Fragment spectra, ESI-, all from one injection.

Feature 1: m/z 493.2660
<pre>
57.0346 | 90 = C3H5O-
59.0139 | 1000 = C2H3O2-
61.9885 | 147
63.9624 | 44
71.0139 | 636 = C3H3O2-
72.9931 | 72 = C2HO3-
73.0295 | 81 = C3H5O2-
74.9909 | 93
85.0297 | 176 = C4H5O2-
87.0089 | 64 = C3H3O3-
89.0245 | 686 = C3H5O3-
93.0346 | 45 = C6H5O-
96.9601 | 61
99.0452 | 57 = C5H7O2-
101.0245 | 311 = C4H5O3-
113.0247 | 221 = C5H5O3-
118.9810 | 68
119.0351 | 269 = C4H7O4-
120.9968 | 92
125.0245 | 43 = C6H5O3-
135.0456 | 119 = C8H7O2-
135.9836 | 85
136.9918 | 91
137.0243 | 99 = C7H5O3-
143.0350 | 63 = C6H7O4-
151.0036 | 111
152.0092 | 59
161.0244 | 60 = C9H5O3-
161.0456 | 124 = C6H9O5-
179.0561 | 241 = C6H11O6-
287.0562 | 49
288.0598 | 41
289.0622 | 80
433.2432 | 96
</pre>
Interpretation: The ion is C23H41O11-. CE 27.5.

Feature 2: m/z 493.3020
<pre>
55.0188 | 12 = C3H3O-
57.0346 | 13 = C3H5O-
59.0139 | 128 = C2H3O2-
61.9883 | 29
71.0139 | 92 = C3H3O2-
72.9931 | 10 = C2HO3-
73.0296 | 38 = C3H5O2-
83.0140 | 30 = C4H3O2-
85.0296 | 63 = C4H5O2-
87.0086 | 14 = C3H3O3-
89.0247 | 22 = C3H5O3-
93.0348 | 9 = C6H5O-
96.9602 | 7
99.0090 | 13 = C4H3O3-
99.0449 | 8 = C5H7O2-
101.0245 | 93 = C4H5O3-
111.0088 | 11 = C5H3O3-
113.0245 | 38 = C5H5O3-
119.0352 | 11 = C4H7O4-
121.0294 | 9 = C7H5O2-
125.0245 | 10 = C6H5O3-
154.0143 | 16
168.0071 | 8
173.0454 | 9 = C7H9O5-
209.1187 | 12 = C12H17O3-
267.2328 | 8 = C17H31O2-
285.2434 | 18 = C17H33O3-
307.1911 | 14
313.2404 | 16
325.2012 | 8
331.2488 | 51 = C18H35O5-
427.1520 | 10
449.3285 | 9
461.1443 | 9
475.2948 | 11
493.3023 | 1000 = C24H45O10- precursor
</pre>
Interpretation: The ion is C24H45O10-. CE 27.5.

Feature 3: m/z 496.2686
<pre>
78.9591 | 637 = O3P-
96.9698 | 52 = H2O4P-
152.9960 | 1000 = C3H6O5P-
409.2365 | 452 = C19H38O7P- (C3H5NO2 lost)
496.2682 | 76 = C22H43NO9P- precursor
</pre>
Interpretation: C22H44NO9P, seen as [M-H]-: LPS 16:0. Branching and the place of the chain on the backbone are not determined. Compound class: lysophosphatidylserine. CE 27.5.

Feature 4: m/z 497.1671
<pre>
59.0139 | 59 = C2H3O2-
61.9883 | 23
71.0140 | 29 = C3H3O2-
85.0297 | 40 = C4H5O2-
87.0453 | 33 = C4H7O2-
108.0219 | 448 = C6H4O2-•
109.0297 | 294 = C6H5O2-
137.0975 | 38 = C9H13O-
152.0117 | 552 = C7H4O4-•
153.0196 | 222 = C7H5O4-
155.1079 | 201 = C9H15O2-
173.0463 | 39 = C7H9O5-
199.0983 | 51 = C10H15O4-
453.1770 | 45 = C22H29O10- (CO2 lost)
497.1668 | 1000 = C23H29O12- precursor
</pre>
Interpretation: C23H29O12-; most likely C23H30O12 as [M-H]-. No structure assigned. CE 27.5.

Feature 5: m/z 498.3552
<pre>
73.0408 | 186 = C2H5N2O-
74.0248 | 427 = C2H4NO2-
87.0564 | 44 = C3H7N2O-
141.1036 | 45 = C7H13N2O-
143.1192 | 252 = C7H15N2O-
152.0718 | 80 = C8H10NO2-
169.0986 | 65 = C8H13N2O2-
169.1340 | 49 = C9H17N2O-
187.1093 | 80 = C8H15N2O3-
200.1405 | 438 = C9H18N3O2-
226.2178 | 372 = C14H28NO-
283.2394 | 204 = C16H31N2O2-
397.3087 | 62 = C22H41N2O4-
454.3289 | 1000 = C24H44N3O5- (C2H4O lost)
455.3319 | 87
498.3555 | 457 = C26H48N3O6- precursor
</pre>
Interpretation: C26H48N3O6-; most likely C26H49N3O6 as [M-H]-. No structure assigned. CE 27.5.

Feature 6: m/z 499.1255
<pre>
57.0345 | 61
59.0139 | 101 = C2H3O2-
71.0139 | 80 = C3H3O2-
85.0296 | 446
93.0346 | 213 = C6H5O-
111.0454 | 44 = C6H7O2-
119.0503 | 123 = C8H7O-
129.0197 | 49
135.0454 | 45 = C8H7O2-
137.0248 | 57 = C7H5O3-
147.0300 | 57
155.0349 | 42 = C7H7O4-
163.0402 | 204 = C9H7O3-
173.0456 | 1000 = C7H9O5-
191.0200 | 142
191.0560 | 50 = C7H11O6-
337.0933 | 466 = C16H17O8-
</pre>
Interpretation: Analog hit: 4-Caffeoyl-5-feruloylquinic acid | COc1cc(C=CC(=O)OC2CC(O)(C(=O)O)CC(O)C2OC(=O)C=Cc2ccc(O)c(O)c2)ccc1O | [M-H]- | delta -30.0106 | -CH2O. Formula C25H24O11, [M-H]-. Treat the relationship as a lead only. CE 27.5.

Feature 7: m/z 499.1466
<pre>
57.0345 | 1000 = C3H5O-
59.0139 | 855 = C2H3O2-
85.0297 | 275 = C4H5O2-
99.0454 | 838 = C5H7O2-
101.0245 | 111 = C4H5O3-
125.0247 | 355 = C6H5O3-
129.0197 | 41 = C5H5O4-
147.0305 | 49 = C5H7O5-
173.0455 | 54 = C7H9O5-
191.0201 | 42 = C6H7O7-
</pre>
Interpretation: C22H27O13-; most likely C22H28O13 as [M-H]-. No structure assigned. CE 27.5.

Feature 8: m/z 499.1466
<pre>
57.0346 | 738 = C3H5O-
59.0139 | 522 = C2H3O2-
85.0296 | 1000 = C4H5O2-
93.0347 | 46 = C6H5O-
99.0453 | 534 = C5H7O2-
101.0244 | 96 = C4H5O3-
125.0247 | 239 = C6H5O3-
129.0195 | 77 = C5H5O4-
135.0451 | 46 = C8H7O2-
147.0295 | 111 = C5H7O5-
173.0459 | 103 = C7H9O5-
191.0200 | 296 = C6H7O7-
191.0562 | 56 = C7H11O6-
</pre>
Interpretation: C22H27O13-; most likely C22H28O13 as [M-H]-. No structure assigned. CE 27.5.

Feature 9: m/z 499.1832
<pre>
57.0345 | 877 = C3H5O-
59.0139 | 1000 = C2H3O2-
71.0139 | 108 = C3H3O2-
85.0299 | 41 = C4H5O2-
89.0245 | 73 = C3H5O3-
99.0453 | 642 = C5H7O2-
101.0246 | 163 = C4H5O3-
113.0247 | 45 = C5H5O3-
125.0246 | 230 = C6H5O3-
135.0454 | 100 = C8H7O2-
163.0403 | 580 = C9H7O3-
178.0638 | 591 = C10H10O3-•
193.0872 | 799 = C11H13O3-
</pre>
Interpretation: C23H31O12-; most likely C23H32O12 as [M-H]-. No structure assigned. CE 27.5.
Ranked candidates for C23H32O12 [M-H]-: 0.14 C=CCc1cc(OC)c(OC2OC(COC(=O)CC(C)(O)CC(=O)O)C(O)C(O)C2O)c(OC)c1 (in silico); 0.86 other

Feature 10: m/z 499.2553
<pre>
59.0139 | 1000 = C2H3O2-
71.0139 | 89 = C3H3O2-
85.0296 | 44 = C4H5O2-
89.0245 | 72 = C3H5O3-
101.0245 | 68 = C4H5O3-
113.0247 | 44 = C5H5O3-
</pre>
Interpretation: Ion C25H39O10-; neutral C25H40O10, RDBE 6; structure open. CE 27.5.

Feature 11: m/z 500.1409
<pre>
70.0298 | 384 = C3H4NO-
114.0198 | 1000 = C4H4NO3-
149.0244 | 52 = C8H5O3-
164.0481 | 58
190.0271 | 42
205.0504 | 52 = C11H9O4-
223.0610 | 112 = C11H11O5-
265.0716 | 113 = C13H13O6-
295.0828 | 65 = C14H15O7-
325.0929 | 107 = C15H17O8-
500.1401 | 105 = C21H26NO13- precursor
</pre>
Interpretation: C21H26NO13- fits the precursor and fragments; [M-H]- of C21H27NO13. Structure not assigned. CE 27.5.

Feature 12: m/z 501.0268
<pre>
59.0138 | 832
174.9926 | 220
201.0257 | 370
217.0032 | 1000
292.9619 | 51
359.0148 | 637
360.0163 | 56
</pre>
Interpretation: No annotation. CE 27.5.

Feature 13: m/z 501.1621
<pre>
55.0187 | 48 = C3H3O-
59.0139 | 1000 = C2H3O2-
71.0140 | 178 = C3H3O2-
73.0295 | 63 = C3H5O2-
83.0136 | 62 = C4H3O2-
85.0295 | 163 = C4H5O2-
87.0089 | 87 = C3H3O3-
89.0244 | 131 = C3H5O3-
93.0344 | 51 = C6H5O-
96.0094 | 44
96.9602 | 53
101.0246 | 144 = C4H5O3-
108.0218 | 79
113.0243 | 99 = C5H5O3-
116.9286 | 47
131.0350 | 85 = C5H7O4-
135.0455 | 67 = C8H7O2-
149.0244 | 123 = C8H5O3-
152.0116 | 50
163.0407 | 69 = C9H7O3-
164.0477 | 152 = C9H8O3-•
173.0455 | 90 = C7H9O5-
179.0716 | 83 = C10H11O3-
190.0274 | 68
191.0382 | 51
191.0564 | 136 = C7H11O6-
195.2235 | 46
205.0504 | 90 = C11H9O4-
206.0580 | 84
221.0821 | 101 = C12H13O4-
223.0614 | 199 = C11H11O5-
233.0659 | 45
265.0717 | 291 = C13H13O6-
295.1035 | 178 = C11H19O9-
397.1481 | 88
415.1585 | 75
</pre>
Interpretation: The ion is C22H29O13-. CE 27.5.

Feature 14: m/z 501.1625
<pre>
59.0139 | 232 = C2H3O2-
71.0137 | 172 = C3H3O2-
85.0296 | 626 = C4H5O2-
89.0245 | 74 = C3H5O3-
93.0345 | 90 = C6H5O-
101.0245 | 82 = C4H5O3-
109.0296 | 63 = C6H5O2-
134.0377 | 141 = C8H6O2-•
135.0457 | 100 = C8H7O2-
149.0247 | 246 = C8H5O3-
160.0170 | 70
163.0400 | 102 = C9H7O3-
164.0480 | 318 = C9H8O3-•
173.0460 | 96 = C7H9O5-
175.0036 | 198
175.0398 | 128 = C10H7O3-
179.0710 | 89 = C10H11O3-
190.0273 | 599 = C10H6O4-•
191.0347 | 78 = C10H7O4-
191.0561 | 141 = C7H11O6-
193.0505 | 120 = C10H9O4-
205.0507 | 495 = C11H9O4-
206.0583 | 212 = C11H10O4-•
207.0299 | 68 = C10H7O5-
208.0375 | 88
221.0826 | 235 = C12H13O4-
223.0614 | 606 = C11H11O5-
235.0614 | 120 = C12H11O5-
237.0769 | 104 = C12H13O5-
250.0480 | 86
265.0720 | 1000 = C13H13O6-
266.0744 | 66
295.0824 | 491 = C14H15O7-
325.0932 | 543 = C15H17O8-
385.1131 | 79
501.1648 | 88 = C22H29O13- precursor
</pre>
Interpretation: C22H29O13-; most likely C22H30O13 as [M-H]-. No structure assigned. CE 27.5.
Ranked candidates for C22H30O13 [M-H]-: 0.07 COc1cc(C=CC(=O)OCC2OC(OC(C)(CCO)C(=O)O)C(O)C(O)C2O)cc(OC)c1O (in silico); 0.03 COc1cc(C=CC(=O)OCC2OC(OC(C)(C)C(O)C(=O)O)C(O)C(O)C2O)cc(OC)c1O (in silico); 0.90 other

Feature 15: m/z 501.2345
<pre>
57.0345 | 48 = C3H5O-
59.0139 | 1000 = C2H3O2-
61.9884 | 44
71.0139 | 533 = C3H3O2-
73.0296 | 157 = C3H5O2-
83.0140 | 68 = C4H3O2-
85.0297 | 243 = C4H5O2-
87.0087 | 43 = C3H3O3-
89.0247 | 191 = C3H5O3-
93.0348 | 48 = C6H5O-
101.0246 | 312 = C4H5O3-
113.0246 | 231 = C5H5O3-
119.0355 | 112 = C4H7O4-
119.0496 | 84 = C8H7O-
121.0297 | 43 = C7H5O2-
137.0248 | 87 = C7H5O3-
161.0458 | 136 = C6H9O5-
163.0396 | 57 = C9H7O3-
173.0458 | 63 = C7H9O5-
339.2519 | 42
</pre>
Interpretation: C24H37O11-; most likely C24H38O11 as [M-H]-. No structure assigned. Likely class: Prenol lipids. CE 27.5.

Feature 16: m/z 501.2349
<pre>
59.0139 | 1000 = C2H3O2-
61.9885 | 162
71.0139 | 409 = C3H3O2-
73.0296 | 145 = C3H5O2-
83.0141 | 59 = C4H3O2-
85.0296 | 195 = C4H5O2-
89.0246 | 236 = C3H5O3-
93.0347 | 52 = C6H5O-
101.0245 | 270 = C4H5O3-
113.0246 | 207 = C5H5O3-
119.0349 | 86 = C4H7O4-
134.0613 | 299
135.0456 | 61 = C8H7O2-
137.0248 | 95 = C7H5O3-
153.0195 | 45 = C7H5O4-
161.0460 | 103 = C6H9O5-
163.0403 | 98 = C9H7O3-
175.0400 | 45 = C10H7O3-
178.0513 | 185
179.0560 | 40
191.0353 | 48 = C10H7O4-
192.0670 | 42
220.0618 | 73
339.1279 | 57
340.1029 | 166
</pre>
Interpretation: The ion is C24H37O11-. Likely class: Prenol lipids. CE 27.5.

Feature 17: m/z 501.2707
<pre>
59.0138 | 1000 = C2H3O2-
71.0138 | 120 = C3H3O2-
85.0296 | 45 = C4H5O2-
101.0245 | 40 = C4H5O3-
</pre>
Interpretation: The ion is best explained as C25H41O10-. CE 27.5.

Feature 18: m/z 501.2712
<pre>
59.0139 | 1000 = C2H3O2-
71.0138 | 73 = C3H3O2-
101.0246 | 54 = C4H5O3-
</pre>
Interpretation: Precursor ion composition C25H41O10-; no structure assigned. CE 27.5.

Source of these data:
Species named by the depositors: Phyllostachys edulis
Mass spectrometer: Q Exactive
Project: Reference metabolome of Phyllostachys edulis, several tissues, redundant spectra removed
